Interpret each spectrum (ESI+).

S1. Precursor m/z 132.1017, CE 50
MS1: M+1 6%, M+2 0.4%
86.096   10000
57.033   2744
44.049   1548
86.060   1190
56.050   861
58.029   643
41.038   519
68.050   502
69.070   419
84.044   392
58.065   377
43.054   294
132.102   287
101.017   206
Ion formula C6H14NO2+; adduct and structure open. Class: Carboxylic acids and derivatives. Estimated probability 1.00. Elutes at 8.2 min.

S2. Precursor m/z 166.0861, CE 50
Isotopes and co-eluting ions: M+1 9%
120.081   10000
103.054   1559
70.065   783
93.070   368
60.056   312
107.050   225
Neutral formula C9H11NO2 ([M+H]+); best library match Phenylalanine, SMILES NC(Cc1ccccc1)C(=O)O. Regioisomers cannot be ruled out by MS2. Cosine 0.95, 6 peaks. Elutes at 8.2 min.

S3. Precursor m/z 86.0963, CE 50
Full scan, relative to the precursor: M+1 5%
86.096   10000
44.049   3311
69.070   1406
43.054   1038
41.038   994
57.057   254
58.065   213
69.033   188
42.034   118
Ion formula C5H12N+; adduct and structure open. May be an in-source fragment. Estimated probability 1.00. Elutes at 8.2 min.

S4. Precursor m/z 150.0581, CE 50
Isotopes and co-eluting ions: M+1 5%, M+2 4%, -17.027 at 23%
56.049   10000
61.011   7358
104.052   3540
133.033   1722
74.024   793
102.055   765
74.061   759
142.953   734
Putatively Methionine (C5H11NO2S, [M+H]+): CSCCC(N)C(=O)O. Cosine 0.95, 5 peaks. Elutes at 8.2 min.

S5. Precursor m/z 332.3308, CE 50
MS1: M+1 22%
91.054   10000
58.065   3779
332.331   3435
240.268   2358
Benzyl-dimethyl-tetradecylammonium, CCCCCCCCCCCCCC[N+](C)(C)Cc1ccccc1 or a close isomer (C23H42N, [M]+). Estimated probability 0.97. Elutes at 8.2 min.
Ranked candidates for C23H42N [M]+: Benzyl-dimethyl-tetradecylammonium, CCCCCCCCCCCCCC[N+](C)(C)Cc1ccccc1: 97%; none of these: 3%

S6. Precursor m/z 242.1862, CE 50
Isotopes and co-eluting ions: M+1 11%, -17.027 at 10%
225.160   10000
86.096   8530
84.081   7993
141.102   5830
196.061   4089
Ion formula C12H24N3O2+; adduct and structure open. Estimated probability 1.00. Elutes at 8.2 min.

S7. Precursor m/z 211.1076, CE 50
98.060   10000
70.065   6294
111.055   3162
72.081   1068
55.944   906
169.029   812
Ion formula C10H15N2O3+; adduct and structure open. Estimated probability 0.99. Elutes at 8.2 min.

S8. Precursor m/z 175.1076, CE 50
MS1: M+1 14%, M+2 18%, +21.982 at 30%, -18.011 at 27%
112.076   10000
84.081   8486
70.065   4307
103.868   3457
Ion formula C7H15N2O3+; adduct and structure open. Class: Carboxylic acids and derivatives. Estimated probability 0.99. Elutes at 8.2 min.
Ranked candidates for C7H14N2O3 [M+H]+: N-epsilon-Formyl-L-lysine, NC(CCCCNC=O)C(=O)O: 14%; none of these: 86%

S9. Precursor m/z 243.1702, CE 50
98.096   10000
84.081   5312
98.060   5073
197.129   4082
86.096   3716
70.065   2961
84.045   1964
Ion formula C12H23N2O3+; adduct and structure open. Estimated probability 0.96. Elutes at 8.2 min.

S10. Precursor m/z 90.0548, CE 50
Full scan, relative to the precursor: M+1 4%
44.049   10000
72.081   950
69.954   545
Ion formula C3H8NO2+; adduct and structure open. Estimated probability 1.00. Elutes at 8.2 min.
Ranked candidates for C3H7NO2 [M+H]+: Alanine, CC(N)C(=O)O: 26%; beta-Alanine, NCCC(=O)O: 3%; Sarcosine, CNCC(=O)O: 3%; none of these: 68%

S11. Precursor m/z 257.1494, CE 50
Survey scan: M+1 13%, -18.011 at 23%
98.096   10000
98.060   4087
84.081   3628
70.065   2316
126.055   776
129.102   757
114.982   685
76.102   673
Likely formula C12H20N2O4 ([M+H]+, ion C12H21N2O4+). Class: Carboxylic acids and derivatives. Estimated probability 0.75. Elutes at 8.2 min.
Ranked candidates for C12H20N2O4 [M+H]+: CCC(C)C(NC(=O)CN1CCCC1=O)C(=O)O: 10%; CC(C)CC(NC(=O)C1CCCN1C=O)C(=O)O (in silico): 6%; CCC(C)C(NC(=O)C1CCCN1C=O)C(=O)O (in silico): 5%; CC(C)CC(NC(=O)CN1CCCC1=O)C(=O)O: 3%; none of these: 76%

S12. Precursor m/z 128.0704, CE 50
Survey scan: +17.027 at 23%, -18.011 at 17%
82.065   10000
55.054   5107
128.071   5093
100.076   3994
Ion formula C6H10NO2+; adduct and structure open. Estimated probability 1.00. Elutes at 8.2 min.
Ranked candidates: O=C(O)C1=NCCCC1 as [M+H]+: 31%; Isoguvacine, O=C(O)C1=CCNCC1 as [M+H]+: 7%; O=C(O)C1CCC(O)CN1 as [M+H-H2O]+: 4%; 4-Methylene-proline, C=C1CNC(C(=O)O)C1 as [M+H]+: 4%; none of these: 54%

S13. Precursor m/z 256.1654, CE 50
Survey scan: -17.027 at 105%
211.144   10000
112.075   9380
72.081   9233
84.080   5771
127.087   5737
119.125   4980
Ion formula C12H22N3O3+; adduct and structure open. Estimated probability 0.99. Elutes at 8.2 min.

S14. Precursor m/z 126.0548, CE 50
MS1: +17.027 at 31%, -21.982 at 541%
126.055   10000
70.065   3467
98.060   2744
Ion formula C6H8NO2+; adduct and structure open. Estimated probability 1.00. Elutes at 8.2 min.

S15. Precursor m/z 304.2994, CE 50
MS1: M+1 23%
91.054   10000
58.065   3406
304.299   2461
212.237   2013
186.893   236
Benzododecinium, CCCCCCCCCCCC[N+](C)(C)Cc1ccccc1 or a close isomer (C21H38N, [M]+). Class: Benzene and substituted derivatives. Estimated probability 0.97. Elutes at 8.2 min.
Ranked candidates for C21H38N [M]+: Benzododecinium, CCCCCCCCCCCC[N+](C)(C)Cc1ccccc1: 97%; none of these: 3%

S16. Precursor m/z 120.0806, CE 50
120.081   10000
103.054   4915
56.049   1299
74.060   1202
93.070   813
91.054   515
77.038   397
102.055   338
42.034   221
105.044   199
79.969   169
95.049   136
Ion formula C8H10N+; adduct and structure open. May be an in-source fragment. Estimated probability 1.00. Elutes at 8.2 min.

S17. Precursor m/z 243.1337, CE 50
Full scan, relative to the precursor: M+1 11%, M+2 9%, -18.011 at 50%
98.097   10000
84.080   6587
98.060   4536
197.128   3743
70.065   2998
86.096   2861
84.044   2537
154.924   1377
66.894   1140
Ion formula C11H19N2O4+; adduct and structure open. Estimated probability 0.99. Elutes at 8.2 min.

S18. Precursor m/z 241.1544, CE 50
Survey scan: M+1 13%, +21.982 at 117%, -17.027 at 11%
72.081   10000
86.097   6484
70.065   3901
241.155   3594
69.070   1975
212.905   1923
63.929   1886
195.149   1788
Ion formula C12H21N2O3+; adduct and structure open. Estimated probability 0.99. Elutes at 8.2 min.

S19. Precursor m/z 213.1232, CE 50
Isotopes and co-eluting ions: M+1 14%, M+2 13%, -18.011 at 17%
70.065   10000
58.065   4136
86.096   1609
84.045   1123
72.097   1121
Ion formula C10H17N2O3+; adduct and structure open. Estimated probability 0.90. Elutes at 8.3 min.

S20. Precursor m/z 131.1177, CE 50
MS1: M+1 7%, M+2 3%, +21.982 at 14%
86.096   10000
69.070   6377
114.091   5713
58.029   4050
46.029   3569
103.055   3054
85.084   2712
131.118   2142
Ion formula C6H15N2O+; adduct and structure open. Class: Carboxylic acids and derivatives. Estimated probability 1.00. Elutes at 8.3 min.

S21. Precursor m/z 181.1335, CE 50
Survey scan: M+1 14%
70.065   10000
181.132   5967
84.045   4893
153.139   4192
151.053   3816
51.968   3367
Ion formula C10H17N2O+; adduct and structure open. Estimated probability 0.96. Elutes at 8.3 min.

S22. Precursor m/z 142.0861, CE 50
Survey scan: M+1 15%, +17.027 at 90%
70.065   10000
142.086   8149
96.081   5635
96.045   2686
Ion formula C7H12NO2+; adduct and structure open. Estimated probability 0.99. Elutes at 8.3 min.

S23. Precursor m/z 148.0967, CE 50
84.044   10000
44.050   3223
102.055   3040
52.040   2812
Ion formula C6H14NO3+; adduct and structure open. Estimated probability 0.99. Elutes at 8.3 min.

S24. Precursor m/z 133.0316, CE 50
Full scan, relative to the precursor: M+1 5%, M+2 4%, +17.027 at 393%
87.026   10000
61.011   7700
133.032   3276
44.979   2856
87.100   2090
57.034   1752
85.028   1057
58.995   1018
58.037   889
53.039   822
Ion formula C5H9O2S+; adduct and structure open. Estimated probability 1.00. Elutes at 8.3 min.

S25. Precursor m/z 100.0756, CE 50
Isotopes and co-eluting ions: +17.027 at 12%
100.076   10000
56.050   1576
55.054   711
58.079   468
Ion formula C5H10NO+; adduct and structure open. Estimated probability 0.99. Elutes at 8.3 min.

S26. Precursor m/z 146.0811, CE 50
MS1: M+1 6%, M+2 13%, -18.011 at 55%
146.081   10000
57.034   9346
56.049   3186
Ion formula C6H12NO3+; adduct and structure open. Estimated probability 0.98. Elutes at 8.3 min.

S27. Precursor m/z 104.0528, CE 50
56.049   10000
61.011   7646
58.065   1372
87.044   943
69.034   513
Ion formula C4H10NS+; adduct and structure open. May be an in-source fragment. Estimated probability 1.00. Elutes at 8.3 min.

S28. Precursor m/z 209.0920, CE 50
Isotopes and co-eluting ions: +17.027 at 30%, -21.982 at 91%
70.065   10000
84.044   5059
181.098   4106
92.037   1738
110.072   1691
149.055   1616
Ion formula C10H13N2O3+; adduct and structure open. Class: Carboxylic acids and derivatives. Estimated probability 1.00. Elutes at 8.3 min.
Ranked candidates: 1,7-diazatricyclo[7.3.0.03,7]dodecane-2,6,8-trione, O=C1C2CCC(=O)N2C(=O)C2CCCN12 as [M+H]+: 21%; Cyclo(Pro-Glu), O=C(O)CCC1NC(=O)C2CCCN2C1=O as [M+H-H2O]+: 10%; PyroGlu-Pro, O=C1CCC(C(=O)N2CCCC2C(=O)O)N1 as [M+H-H2O]+: 6%; none of these: 63%

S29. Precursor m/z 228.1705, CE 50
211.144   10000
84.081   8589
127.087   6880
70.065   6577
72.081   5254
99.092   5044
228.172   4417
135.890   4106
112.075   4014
Ion formula C11H22N3O2+; adduct and structure open. Estimated probability 0.97. Elutes at 8.3 min.

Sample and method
Source: Escherichia coli
Acquired on: Thermo Orbitrap Exploris 240
Dose: 4x MIC
Strain: clinical isolate
Material: culture supernatant
Time: 4 h
Data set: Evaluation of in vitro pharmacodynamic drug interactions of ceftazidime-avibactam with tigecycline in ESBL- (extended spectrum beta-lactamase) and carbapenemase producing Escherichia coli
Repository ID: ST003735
